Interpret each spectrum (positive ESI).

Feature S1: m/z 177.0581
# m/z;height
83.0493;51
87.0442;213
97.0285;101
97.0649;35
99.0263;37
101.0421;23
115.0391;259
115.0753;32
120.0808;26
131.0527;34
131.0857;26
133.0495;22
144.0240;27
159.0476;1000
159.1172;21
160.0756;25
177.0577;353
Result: Peaks explained: 159.0476 C7H11O2S+, 115.0391 C5H7O3+. Best ion formula, uncertain: C7H13O3S+. RT 0.7 min.

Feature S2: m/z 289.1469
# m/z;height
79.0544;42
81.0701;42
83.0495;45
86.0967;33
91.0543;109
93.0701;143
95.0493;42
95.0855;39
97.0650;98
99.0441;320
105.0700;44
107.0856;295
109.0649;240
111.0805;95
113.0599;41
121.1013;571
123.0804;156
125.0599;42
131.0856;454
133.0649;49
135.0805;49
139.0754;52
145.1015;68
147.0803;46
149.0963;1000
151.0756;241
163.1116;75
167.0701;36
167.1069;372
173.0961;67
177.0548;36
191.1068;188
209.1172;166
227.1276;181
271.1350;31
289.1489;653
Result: Not annotated. RT 0.9 min.

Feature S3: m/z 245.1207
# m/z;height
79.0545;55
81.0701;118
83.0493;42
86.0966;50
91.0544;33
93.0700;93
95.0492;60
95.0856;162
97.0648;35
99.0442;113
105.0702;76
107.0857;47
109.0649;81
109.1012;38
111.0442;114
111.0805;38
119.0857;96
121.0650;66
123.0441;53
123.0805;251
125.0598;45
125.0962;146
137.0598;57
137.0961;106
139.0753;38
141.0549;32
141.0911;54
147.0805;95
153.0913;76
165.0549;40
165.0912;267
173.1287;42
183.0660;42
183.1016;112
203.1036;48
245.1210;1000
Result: The ion is best explained as C12H21O3S+. RT 0.9 min.

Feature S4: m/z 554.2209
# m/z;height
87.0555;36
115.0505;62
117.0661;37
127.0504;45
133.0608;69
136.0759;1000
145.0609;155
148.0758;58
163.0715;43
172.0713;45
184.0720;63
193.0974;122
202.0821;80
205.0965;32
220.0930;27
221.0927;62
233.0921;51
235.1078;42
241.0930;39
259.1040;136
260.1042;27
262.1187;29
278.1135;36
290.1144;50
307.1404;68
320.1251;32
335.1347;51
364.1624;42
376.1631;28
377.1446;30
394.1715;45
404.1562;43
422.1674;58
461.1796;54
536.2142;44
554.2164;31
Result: Main product ions: 259.1040 C9H15N4O5+, 193.0974 C10H13N2O2+, 145.0609 C5H9N2O3+, 136.0759 C8H10NO+. Likely formula C22H31N7O10 ([M+H]+, ion C22H32N7O10+). Likely class: Polypeptides. RT 1.1 min.

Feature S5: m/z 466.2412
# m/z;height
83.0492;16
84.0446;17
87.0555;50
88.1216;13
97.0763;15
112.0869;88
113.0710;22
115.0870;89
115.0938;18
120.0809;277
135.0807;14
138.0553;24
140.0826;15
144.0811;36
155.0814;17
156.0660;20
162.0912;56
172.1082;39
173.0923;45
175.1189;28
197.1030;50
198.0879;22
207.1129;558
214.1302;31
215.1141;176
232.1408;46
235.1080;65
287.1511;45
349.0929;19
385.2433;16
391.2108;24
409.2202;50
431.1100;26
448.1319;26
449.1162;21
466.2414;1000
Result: Likely formula C20H31N7O6 ([M+H]+, ion C20H32N7O6+). Likely class: Polypeptides. RT 1.2 min.

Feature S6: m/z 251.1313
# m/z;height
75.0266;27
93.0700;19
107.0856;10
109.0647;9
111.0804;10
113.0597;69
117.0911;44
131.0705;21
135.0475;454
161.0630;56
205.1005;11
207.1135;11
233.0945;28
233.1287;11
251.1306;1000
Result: Fragments: 161.0630 C7H13O2S+, 135.0475 C5H11O2S+, 113.0597 C6H9O2+. Formula C11H22O4S ([M+H]+), rings plus double bonds: 1. No structure assigned. RT 1.4 min.

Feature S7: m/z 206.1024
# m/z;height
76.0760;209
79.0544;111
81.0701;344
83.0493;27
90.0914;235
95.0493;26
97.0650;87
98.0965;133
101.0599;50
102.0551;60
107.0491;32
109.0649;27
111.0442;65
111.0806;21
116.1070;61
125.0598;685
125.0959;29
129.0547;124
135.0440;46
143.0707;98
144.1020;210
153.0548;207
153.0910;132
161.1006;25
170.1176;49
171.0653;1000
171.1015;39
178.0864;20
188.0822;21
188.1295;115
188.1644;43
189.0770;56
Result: Ion formula C8H16NO5+; adduct and structure open. RT 1.4 min.

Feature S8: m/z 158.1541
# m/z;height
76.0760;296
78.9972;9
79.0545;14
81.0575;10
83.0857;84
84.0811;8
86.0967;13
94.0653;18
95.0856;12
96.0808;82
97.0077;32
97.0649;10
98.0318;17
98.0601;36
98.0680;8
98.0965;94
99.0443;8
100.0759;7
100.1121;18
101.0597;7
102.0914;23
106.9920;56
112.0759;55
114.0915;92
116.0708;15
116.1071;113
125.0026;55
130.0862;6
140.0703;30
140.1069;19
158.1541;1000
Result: Likely formula C9H19NO ([M+H]+, ion C9H20NO+). RT 1.5 min.

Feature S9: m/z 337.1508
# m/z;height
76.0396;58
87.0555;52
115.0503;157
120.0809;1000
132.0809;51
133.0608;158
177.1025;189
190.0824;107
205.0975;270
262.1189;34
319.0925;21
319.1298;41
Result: Likely formula C15H20N4O5 ([M+H]+, ion C15H21N4O5+). Likely class: Polypeptides. RT 1.5 min.
Candidates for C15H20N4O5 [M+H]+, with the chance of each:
NC(Cc1ccccc1)C(=O)NCC(=O)NCC(=O)NCC(=O)O (in silico): 21%
something else: 79%

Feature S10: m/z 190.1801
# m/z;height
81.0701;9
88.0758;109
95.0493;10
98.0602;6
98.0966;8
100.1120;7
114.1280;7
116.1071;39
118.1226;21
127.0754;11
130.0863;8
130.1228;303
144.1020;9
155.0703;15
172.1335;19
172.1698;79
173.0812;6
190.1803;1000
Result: Likely formula C10H23NO2 ([M+H]+, ion C10H24NO2+). RT 1.5 min.

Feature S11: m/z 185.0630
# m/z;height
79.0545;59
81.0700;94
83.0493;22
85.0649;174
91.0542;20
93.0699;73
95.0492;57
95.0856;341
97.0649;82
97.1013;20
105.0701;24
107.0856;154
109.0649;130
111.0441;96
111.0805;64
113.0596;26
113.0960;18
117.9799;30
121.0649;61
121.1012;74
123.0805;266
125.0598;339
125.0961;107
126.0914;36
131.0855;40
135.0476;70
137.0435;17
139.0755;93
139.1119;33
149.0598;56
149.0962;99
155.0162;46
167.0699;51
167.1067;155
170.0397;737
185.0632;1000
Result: Ion formula C9H13O2S+; adduct and structure open. RT 1.6 min.

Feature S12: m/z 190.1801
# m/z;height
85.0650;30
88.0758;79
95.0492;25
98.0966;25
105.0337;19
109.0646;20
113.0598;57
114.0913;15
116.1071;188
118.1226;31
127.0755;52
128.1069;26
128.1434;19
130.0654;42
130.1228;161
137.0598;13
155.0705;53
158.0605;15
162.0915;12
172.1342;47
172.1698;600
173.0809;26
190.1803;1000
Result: Ion formula C10H24NO2+; adduct and structure open. RT 2.0 min.

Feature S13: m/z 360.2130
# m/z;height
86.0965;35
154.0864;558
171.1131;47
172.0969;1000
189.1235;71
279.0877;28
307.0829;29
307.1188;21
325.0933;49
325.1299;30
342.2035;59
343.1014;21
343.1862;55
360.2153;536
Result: Fragment formulas: 343.1862 C16H27N2O6+, 342.2035 C16H28N3O5+, 189.1235 C8H17N2O3+, 172.0969 C8H14NO3+, 171.1131 C8H15N2O2+, 154.0864 C8H12NO2+. Best ion formula, uncertain: C16H30N3O6+. RT 2.1 min.

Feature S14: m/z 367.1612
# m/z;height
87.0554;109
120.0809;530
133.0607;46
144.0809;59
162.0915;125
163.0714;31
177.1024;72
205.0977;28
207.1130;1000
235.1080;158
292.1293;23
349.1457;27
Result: Likely formula C16H22N4O6 ([M+H]+, ion C16H23N4O6+). Likely class: Polypeptides. RT 2.1 min.

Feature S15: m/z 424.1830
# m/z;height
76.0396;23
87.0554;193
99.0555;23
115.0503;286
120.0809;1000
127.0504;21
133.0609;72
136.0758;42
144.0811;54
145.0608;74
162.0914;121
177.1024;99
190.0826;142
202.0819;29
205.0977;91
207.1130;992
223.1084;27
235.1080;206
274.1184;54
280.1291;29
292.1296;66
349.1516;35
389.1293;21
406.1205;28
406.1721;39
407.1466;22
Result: Likely formula C18H25N5O7 ([M+H]+, ion C18H26N5O7+). Likely class: Polypeptides. RT 2.1 min.
Candidates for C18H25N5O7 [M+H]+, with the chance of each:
NC(CO)C(=O)NC(Cc1ccccc1)C(=O)NCC(=O)NCC(=O)NCC(=O)O (in silico): 17%
something else: 83%

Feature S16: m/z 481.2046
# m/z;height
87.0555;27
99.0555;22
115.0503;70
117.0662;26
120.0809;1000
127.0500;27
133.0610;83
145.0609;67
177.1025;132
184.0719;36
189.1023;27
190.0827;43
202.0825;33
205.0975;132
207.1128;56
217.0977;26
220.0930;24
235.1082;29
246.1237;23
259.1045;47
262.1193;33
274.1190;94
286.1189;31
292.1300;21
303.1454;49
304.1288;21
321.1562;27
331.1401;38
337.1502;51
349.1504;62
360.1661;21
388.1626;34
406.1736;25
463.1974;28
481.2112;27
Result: Likely formula C20H28N6O8 ([M+H]+, ion C20H29N6O8+). Likely class: Polypeptides. RT 2.2 min.

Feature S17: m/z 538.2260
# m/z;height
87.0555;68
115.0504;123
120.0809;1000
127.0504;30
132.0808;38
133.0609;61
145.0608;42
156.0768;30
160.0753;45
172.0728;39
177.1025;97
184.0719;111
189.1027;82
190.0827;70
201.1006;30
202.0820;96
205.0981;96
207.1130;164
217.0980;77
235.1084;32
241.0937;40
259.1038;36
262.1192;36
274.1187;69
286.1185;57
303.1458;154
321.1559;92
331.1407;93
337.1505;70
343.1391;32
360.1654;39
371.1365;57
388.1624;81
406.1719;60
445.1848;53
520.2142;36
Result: Likely formula C22H31N7O9 ([M+H]+, ion C22H32N7O9+). RT 2.2 min.
Candidates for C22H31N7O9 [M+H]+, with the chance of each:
NCC(=O)NCC(=O)NC(CO)C(=O)NC(Cc1ccccc1)C(=O)NCC(=O)NCC(=O)NCC(=O)O (in silico): 10%
something else: 90%

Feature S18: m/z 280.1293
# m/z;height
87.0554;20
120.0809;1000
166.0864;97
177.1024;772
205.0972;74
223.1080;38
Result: Assigned ions: 205.0972 C11H13N2O2+, 177.1024 C10H13N2O+, 166.0864 C9H12NO2+, 120.0809 C8H10N+. Likely formula C13H17N3O4 ([M+H]+, ion C13H18N3O4+). Likely class: Carboxylic acids and derivatives. RT 2.2 min.
Candidates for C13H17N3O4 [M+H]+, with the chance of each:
Gly-Phe-Gly, NCC(=O)NC(Cc1ccccc1)C(=O)NCC(=O)O: 16%
Gly-Gly-Phe, NCC(=O)NCC(=O)NC(Cc1ccccc1)C(=O)O: 7%
Phe-Gly-Gly, NC(Cc1ccccc1)C(=O)NCC(=O)NCC(=O)O: 6%
something else: 71%

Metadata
Source given for the study: environmental samples
Mass spectrometer: Q Exactive
Study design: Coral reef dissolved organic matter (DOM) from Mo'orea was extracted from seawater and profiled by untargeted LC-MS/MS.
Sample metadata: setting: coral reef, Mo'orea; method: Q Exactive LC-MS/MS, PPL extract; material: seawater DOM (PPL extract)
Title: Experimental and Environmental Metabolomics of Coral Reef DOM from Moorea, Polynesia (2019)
